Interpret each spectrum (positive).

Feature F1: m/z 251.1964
# minor
75.093, 84.081, 102.091 [C5H12NO+], 125.910, 126.022, 136.062, 149.012, 154.047, 173.197, 232.947
# major
134.118 [C6H16NO2+]
What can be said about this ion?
The ion is C11H27N2O4+. Likely class: Carboxylic acids and derivatives. Estimated probability 0.96. Retention time: 17 s.
Possible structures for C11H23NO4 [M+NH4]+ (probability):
  tert-butyl N,N-bis(2-methoxyethyl)carbamate, COCCN(CCOC)C(=O)OC(C)(C)C (31%)
  other (69%)

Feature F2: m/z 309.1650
# minor
70.065, 81.034 [C5H5O+], 82.065 [C5H8N+], 96.044 [C5H6NO+], 110.060 [C6H8NO+], 111.044 [C6H7O2+], 126.055 [C6H8NO2+], 180.102 [C10H14NO2+], 182.990, 192.122, 228.996, 262.979, 291.154
# major
84.081 [C5H10N+], 98.096 [C6H12N+], 128.071 [C6H10NO2+], 130.086 [C6H12NO2+], 142.086, 159.113 [C7H15N2O2+], 225.123 [C11H17N2O3+ loss of CH8O4], 273.144 [C12H21N2O5+ loss of 2 H2O], 309.165 [C12H25N2O7+ (precursor)]
Which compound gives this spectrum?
Tentative: fructosyl-lysine (C12H24N2O7, [M+H]+), C(O)(C(O)CO)C(O)C(=O)CNCCCCC(N)C(=O)O, or a close isomer. (Organic acids and derivatives / Carboxylic acids and derivatives). Retention time: 18 s.

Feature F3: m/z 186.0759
# minor
55.018, 67.055 [C5H7+], 70.065 [C4H8N+], 95.049 [C6H7O+ loss of C2H5NO3], 114.055 [C5H8NO2+ loss of C3H4O2], 123.044, 138.055, 141.074
# major
94.065 [C6H8N+ loss of C2H4O4], 122.060 [C7H8NO+ loss of CH2O2 + H2O], 140.070 [C7H10NO2+ loss of CH2O2], 168.065 [C8H10NO3+ loss of H2O], 186.076 [C8H12NO4+ (precursor)]
Identity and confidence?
Ion C8H12NO4+, likely [M+H]+ of C8H11NO4; structure open. Likely class: Carboxylic acids and derivatives. Estimated probability 0.84. Retention time: 20 s.
Possible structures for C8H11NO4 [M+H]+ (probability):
  2-aminooct-4-ynedioic acid, NC(CC#CCCC(=O)O)C(=O)O (21%)
  3-[(E)-2-carboxyethenyl]pyrrolidine-2-carboxylic acid, O=C(O)C=CC1CCNC1C(=O)O (4%)
  2-amino-4-prop-1-ynylpentanedioic acid, CC#CC(CC(N)C(=O)O)C(=O)O (4%)
  other (71%)

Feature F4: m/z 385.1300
# minor
70.065, 86.097, 97.029 [C5H5O2+], 99.044 [C5H7O2+], 110.071, 118.061, 125.000, 134.982, 137.046, 154.941, 156.078, 158.044, 195.048, 250.074 [C9H16NO5S+], 272.970, 286.986, 290.982
# major
88.022 [C3H6NS+], 104.107, 134.027 [C4H8NO2S+], 136.062 [C5H6N5+], 184.074
What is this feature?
C14H20N6O5S, [M+H]+: S-adenosylhomocysteine or an isomer (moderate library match). Nc1ncnc2c1ncn2C1OC(CSCCC(N)C(=O)O)C(O)C1O. Belongs to 5-deoxyribonucleosides. Retention time: 21 s.

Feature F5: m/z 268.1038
# minor
268.104 [C10H14N5O4+ (precursor)]
# major
136.062 [C5H6N5+], 137.046 [C5H5N4O+]
What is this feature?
Ion C10H14N5O4+, likely [M+H]+ of C10H13N5O4; structure open. Likely class: Purine nucleosides. Estimated probability 0.77. Retention time: 21 s.
Possible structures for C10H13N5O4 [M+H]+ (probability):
  Adenosine, Nc1ncnc2c1ncn2C1OC(CO)C(O)C1O (38%)
  2-(hydroxymethyl)-5-(2-imino-1H-purin-9-yl)oxolane-3,4-diol, N=c1nc2c(c[nH]1)ncn2C1OC(CO)C(O)C1O (6%)
  2-(6-aminopurin-9-yl)-5-methoxyoxolane-3,4-diol, COC1OC(n2cnc3c(N)ncnc32)C(O)C1O (5%)
  2-(6-aminopurin-9-yl)oxane-3,4,5-triol, Nc1ncnc2c1ncn2C1OCC(O)C(O)C1O (4%)
  other (47%)

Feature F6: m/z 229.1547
# minor
58.066, 60.081 [C3H10N+], 84.044, 86.097 [C5H12N+], 124.076 [C7H10NO+], 127.033, 136.931, 154.942, 170.081, 172.952, 186.106, 187.916, 205.927
# major
70.065 [C4H8N+], 72.081 [C4H10N+], 132.065 [C5H10NO3+ loss of C6H11N], 142.086 [C7H12NO2+ loss of C4H9NO], 229.155 [C11H21N2O3+ (precursor)]
Best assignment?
The ion is C11H21N2O3+. Estimated probability 0.99. Retention time: 23 s.
Possible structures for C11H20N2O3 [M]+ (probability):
  Tmap, CC(C(=O)N1CCCC1C(=O)[O-])[N+](C)(C)C (30%)
  other (70%)

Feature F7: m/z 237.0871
# minor
70.065 [C4H8N+], 74.024 [C2H4NO2+], 84.081 [C5H10N+], 94.065 [C6H8N+], 99.007 [C4H3O3+], 118.065 [C8H8N+], 120.045 [C7H6NO+], 147.063, 150.055 [C8H8NO2+ loss of C3H5NO2], 157.076, 164.071 [C9H10NO2+ loss of C2H3NO2], 202.050 [C11H8NO3+ loss of H2O + NH3], 203.082, 213.942, 220.060 [C11H10NO4+ loss of NH3], 237.087 [C11H13N2O4+ (precursor)]
# major
136.076 [C8H10NO+], 146.060 [C9H8NO+ loss of C2H5NO3], 174.055 [C10H8NO2+ loss of CH5NO2], 192.065 [C10H10NO3+ loss of CH3NO]
What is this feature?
Level 2: Formylkynurenine | C11H12N2O4 | [M+H]+ | NC(CC(=O)c1ccccc1NC=O)C(=O)O Stereochemistry is not determined. Class: Organic oxygen compounds > Organooxygen compounds. Retention time: 28 s.

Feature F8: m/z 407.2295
# minor
62.889, 75.102, 84.081, 104.107 [C5H14NO+], 112.076 [C6H10NO+], 123.041, 167.067, 167.118 [C9H15N2O+], 213.060, 304.076, 395.666
# major
70.065 [C4H8N+], 98.060 [C5H8NO+], 116.071 [C5H10NO2+], 126.055 [C6H8NO2+], 195.113 [C10H15N2O2+], 213.124 [C10H17N2O3+], 310.178, 407.227 [C20H31N4O5+ (precursor)]
Which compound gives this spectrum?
Ion C20H31N4O5+, likely [M+H]+ of C20H30N4O5; structure open. Estimated probability 0.96. Retention time: 29 s.
Possible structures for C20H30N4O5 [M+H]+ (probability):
  O=C(O)C1CCCN1C(=O)C1CCCN1C(=O)C1CCCN1C(=O)C1CCCN1 (in silico) (22%)
  O=C(OC(=O)C1CCCN1C(=O)C1CCCN1)C1CCCN1C(=O)C1CCCN1 (4%)
  other (74%)

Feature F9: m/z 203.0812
# minor
60.081, 70.065, 72.081, 84.044, 88.087, 112.112, 116.071, 129.139, 138.055, 145.049, 158.060, 158.080, 158.129, 185.071 [C11H9N2O+ loss of H2O]
# major
85.029 [C4H5O2+], 130.065 [C9H8N+ loss of C2H3NO2], 157.076 [C10H9N2+ loss of CH2O2], 203.082 [C11H11N2O2+ (precursor)]
Which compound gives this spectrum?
The ion is C11H11N2O2+. Estimated probability 0.99. Retention time: 30 s.
Possible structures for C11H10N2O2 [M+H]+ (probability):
  Imino-tryptophan, N=C(Cc1c[nH]c2ccccc12)C(=O)O (7%)
  1,2,3,6-tetrahydropyrrolo[3,2-e]indole-2-carboxylic acid, O=C(O)C1Cc2c(ccc3[nH]ccc23)N1 (5%)
  other (88%)

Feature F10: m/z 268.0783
# minor
71.061 [C3H7N2+], 77.006 [C2H5OS+], 130.032, 136.062, 137.046, 148.062, 149.074 [C5H13N2OS+], 197.041, 205.046, 251.052
# major
118.032 [C4H8NOS+], 147.059 [C5H11N2OS+], 151.983 [C3H6NO2S2+], 268.078 [C8H18N3O3S2+ (precursor)]
Best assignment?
Ion C8H18N3O3S2+, likely [M+H]+ of C8H17N3O3S2; structure open. Likely class: Carboxylic acids and derivatives. Estimated probability 0.97. Retention time: 30 s.
Possible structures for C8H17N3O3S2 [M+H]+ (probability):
  NCCC(=O)NCCSSCC(N)C(=O)O (in silico) (21%)
  other (79%)

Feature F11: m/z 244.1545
# minor
52.067, 79.100, 83.049 [C5H7O+], 177.189, 220.906, 224.210
# major
85.028 [C4H5O2+], 185.081 [C9H13O4+ loss of C3H9N], 244.154 [C12H22NO4+ (precursor)]
Annotation?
The ion is C12H22NO4+. Likely class: Fatty Acyls. Estimated probability 1.00. Retention time: 69 s.

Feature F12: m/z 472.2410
# minor
54.905, 72.081 [C4H10N+], 86.097 [C5H12N+], 127.087 [C6H11N2O+], 128.965, 134.899, 145.921, 147.076 [C5H11N2O3+], 184.073, 191.965, 201.124 [C9H17N2O3+], 307.310, 369.910
# major
70.065 [C4H8N+], 155.082 [C7H11N2O2+], 244.130 [C10H18N3O4+]
Which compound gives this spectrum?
Ion C20H34N5O8+, likely [M+H]+ of C20H33N5O8; structure open. Estimated probability 0.92. Retention time: 126 s.

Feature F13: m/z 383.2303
# minor
82.074
# major
70.065 [C4H8N+], 127.087 [C6H11N2O+], 155.082 [C7H11N2O2+]
Best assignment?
Ion C18H31N4O5+, likely [M+H]+ of C18H30N4O5; structure open. Likely class: Polypeptides. Estimated probability 1.00. Retention time: 129 s.
Possible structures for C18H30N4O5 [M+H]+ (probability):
  CC(C)CC(NC(=O)C1CCCN1C(=O)C1CCCN1C(=O)CN)C(=O)O (in silico) (10%)
  CCC(C)C(NC(=O)C1CCCN1C(=O)C1CCCN1C(=O)CN)C(=O)O (in silico) (6%)
  other (84%)

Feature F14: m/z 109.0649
# minor
53.039 [C4H5+ loss of C3H4O], 55.018, 65.039, 75.929, 77.999, 83.061, 90.948, 91.054 [C7H7+ loss of H2O], 94.041
# major
67.055 [C5H7+ loss of C2H2O], 72.937, 79.054 [C6H7+ loss of CH2O], 81.034 [C5H5O+ loss of C2H4], 81.070 [C6H9+ loss of CO], 87.004, 109.065 [C7H9O+ (precursor)]
Which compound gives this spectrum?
Ion C7H9O+, likely [M+H]+ of C7H8O; structure open. Estimated probability 0.95. Retention time: 135 s.
Possible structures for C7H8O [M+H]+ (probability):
  2-Allylfuran, C=CCc1ccco1 (6%)
  3-prop-2-enylfuran, C=CCc1ccoc1 (4%)
  other (90%)

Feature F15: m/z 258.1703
# minor
53.967, 60.081, 97.065 [C6H9O+], 97.071, 104.107 [C5H14NO+], 108.081, 115.076, 140.068, 183.885
# major
85.029 [C4H5O2+], 199.097 [C10H15O4+ loss of C3H9N], 258.169 [C13H24NO4+ (precursor)]
Annotation?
Level 3: CAR 6:1 | C13H23NO4 | [M+H]+. The chain is known only by its carbons and double bonds. Retention time: 152 s.

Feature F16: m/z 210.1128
# minor
151.039 [C8H7O3+ loss of C3H9N], 186.966, 187.917, 192.103 [C11H14NO2+ loss of H2O], 205.928
# major
69.034 [C4H5O+], 96.081 [C6H10N+], 142.087 [C7H12NO2+ loss of C4H4O], 164.107 [C10H14NO+ loss of CH2O2], 210.112 [C11H16NO3+ (precursor)]
Identity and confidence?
The ion is C11H16NO3+. Estimated probability 0.99. Retention time: 164 s.

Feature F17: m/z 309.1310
# minor
65.062, 219.102 [C13H15O3+ loss of CH7NaO3]
# major
265.104 [C12H18NaO5+ loss of C2H4O], 309.131 [C14H22NaO6+ (precursor)]
Which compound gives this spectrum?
The ion is C14H22NaO6+. Estimated probability 0.91. Retention time: 171 s.

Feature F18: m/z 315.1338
# minor
81.070 [C6H9+], 96.081 [C6H10N+], 97.065 [C6H9O+], 106.065 [C7H8N+], 108.081 [C7H10N+], 124.076 [C7H10NO+], 130.065 [C9H8N+], 146.060 [C9H8NO+], 152.071 [C8H10NO2+], 175.087 [C10H11N2O+], 227.117 [C14H15N2O+ loss of C3H4O3], 251.118 [C16H15N2O+ loss of CH2O2 + H2O], 269.129 [C16H17N2O2+ loss of CH2O2], 271.144 [C16H19N2O2+ loss of CO2], 297.124 [C17H17N2O3+ loss of H2O]
# major
99.080 [C6H11O+], 112.076 [C6H10NO+], 138.091 [C8H12NO+], 158.060 [C10H8NO+], 160.076 [C10H10NO+], 170.081 [C8H12NO3+], 315.134 [C17H19N2O4+ (precursor)]
Best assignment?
Ion C17H19N2O4+, likely [M+H]+ of C17H18N2O4; structure open. Estimated probability 0.86. Retention time: 172 s.

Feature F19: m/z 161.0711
# minor
105.070, 132.068 [C8H8N2+•], 134.080
# major
106.065 [C7H8N+ loss of C2HNO], 133.076 [C8H9N2+ loss of CO], 161.071 [C9H9N2O+ (precursor)]
Annotation?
Ion C9H9N2O+, likely [M+H]+ of C9H8N2O; structure open. Estimated probability 1.00. Retention time: 174 s.
Possible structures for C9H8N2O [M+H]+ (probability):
  N-(1H-indol-3-yl)formamide, O=CNc1c[nH]c2ccccc12 (20%)
  4-(1,3-oxazol-5-yl)aniline, Nc1ccc(-c2cnco2)cc1 (4%)
  other (76%)

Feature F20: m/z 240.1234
# minor
60.891, 84.081 [C5H10N+], 111.986, 138.055 [C7H8NO2+], 159.080 [C11H11O+ loss of CH7NO3], 161.078, 176.108 [C11H14NO+ loss of CH2O2 + H2O], 181.047
# major
125.047 [C6H7NO2+•], 194.118 [C11H16NO2+ loss of CH2O2], 212.129, 240.123 [C12H18NO4+ (precursor)]
What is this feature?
Ion C12H18NO4+, likely [M+H]+ of C12H17NO4; structure open. Likely class: Carboxylic acids and derivatives. Estimated probability 0.96. Retention time: 176 s.
Possible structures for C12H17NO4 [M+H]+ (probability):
  CC(C)CC(Nc1ccc(O)c(O)c1)C(=O)O (in silico) (16%)
  other (84%)

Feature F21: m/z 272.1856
# minor
60.965, 75.100, 111.080 [C7H11O+], 137.099, 213.111 [C11H17O4+ loss of C3H9N], 272.185 [C14H26NO4+ (precursor)]
# major
85.029 [C4H5O2+]
Best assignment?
The ion is C14H26NO4+. Likely class: Fatty Acyls. Estimated probability 1.00. Retention time: 176 s.

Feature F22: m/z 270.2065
# minor
65.895, 67.054, 126.091 [C7H12NO+], 175.215, 195.157, 196.018, 238.180 [C14H24NO2+ loss of CH4O]
# major
124.076 [C7H10NO+], 194.154 [C12H20NO+ loss of C3H8O2], 196.169 [C12H22NO+ loss of C3H6O2], 270.207 [C15H28NO3+ (precursor)]
Best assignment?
Ion formula probably C15H28NO3+. Estimated probability 0.56. Retention time: 181 s.

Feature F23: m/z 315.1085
# minor
104.107, 214.098 [C12H12N3O+], 216.113 [C12H14N3O+ loss of C3HNO3], 230.093 [C12H12N3O2+ loss of C3H3NO2], 238.144, 272.102, 274.850
# major
159.092 [C10H11N2+], 184.086 [C11H10N3+], 258.087 [C13H12N3O3+ loss of C2H3NO], 283.081, 315.108 [C15H15N4O4+ (precursor)]
Which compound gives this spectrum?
Ion C15H15N4O4+, likely [M+H]+ of C15H14N4O4; structure open. Likely class: Pteridines and derivatives. Estimated probability 0.97. Retention time: 188 s.

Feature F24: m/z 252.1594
# minor
64.009, 81.070 [C6H9+], 110.111, 117.070, 121.102 [C9H13+], 135.080 [C9H11O+], 159.117 [C12H15+ loss of C2H7NO3], 206.154 [C13H20NO+ loss of CH2O2]
# major
76.040 [C2H6NO2+], 79.054 [C6H7+], 93.070 [C7H9+], 107.086 [C8H11+], 133.101 [C10H13+], 135.117 [C10H15+], 149.133 [C11H17+], 177.128 [C12H17O+ loss of C2H5NO2], 252.160 [C14H22NO3+ (precursor)]
What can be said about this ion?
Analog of *N=CC(=O)O with * = one 8:1 acyl chain; mass difference +54.0470, +C4H6. (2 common, 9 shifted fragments) Ion C14H22NO3+, neutral C14H21NO3. The scaffold is a hypothesis. Retention time: 197 s.

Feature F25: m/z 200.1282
# minor
61.933, 72.081 [C4H10N+], 74.097 [C4H12N+], 95.086, 100.075 [C5H10NO+], 135.946, 135.970, 136.112 [C9H14N+ loss of CH2O2 + H2O], 140.107 [C8H14NO+ loss of C2H4O2], 146.962, 153.957, 155.974, 159.080, 176.982, 191.833
# major
96.081 [C6H10N+], 112.112 [C7H14N+ loss of C3H4O3], 117.960, 128.950, 154.123 [C9H16NO+ loss of CH2O2], 158.117 [C8H16NO2+ loss of C2H2O], 200.128 [C10H18NO3+ (precursor)]
Best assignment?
Ion C10H18NO3+, likely [M+H]+ of C10H17NO3; structure open. Likely class: Carboxylic acids and derivatives. Estimated probability 0.94. Retention time: 202 s.
Possible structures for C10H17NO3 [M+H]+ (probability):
  CC(=O)CC(C)=NC(C(=O)O)C(C)C (in silico) (15%)
  other (85%)

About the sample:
Source: Mus musculus
Acquired on: Q Exactive
Study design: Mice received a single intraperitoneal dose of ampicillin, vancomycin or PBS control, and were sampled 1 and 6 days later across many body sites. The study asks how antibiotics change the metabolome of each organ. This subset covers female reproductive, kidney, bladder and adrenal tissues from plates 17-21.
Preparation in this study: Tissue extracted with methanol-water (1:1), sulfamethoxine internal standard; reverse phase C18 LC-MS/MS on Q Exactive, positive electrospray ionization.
Run details: sex: female; extract: methanol-water (1:1); material: kidney; method: C18 reverse phase, positive ESI, Q Exactive
Data set: ABX 3D Mouse Plates 17-21
Tags: Antibiotics, mouse models
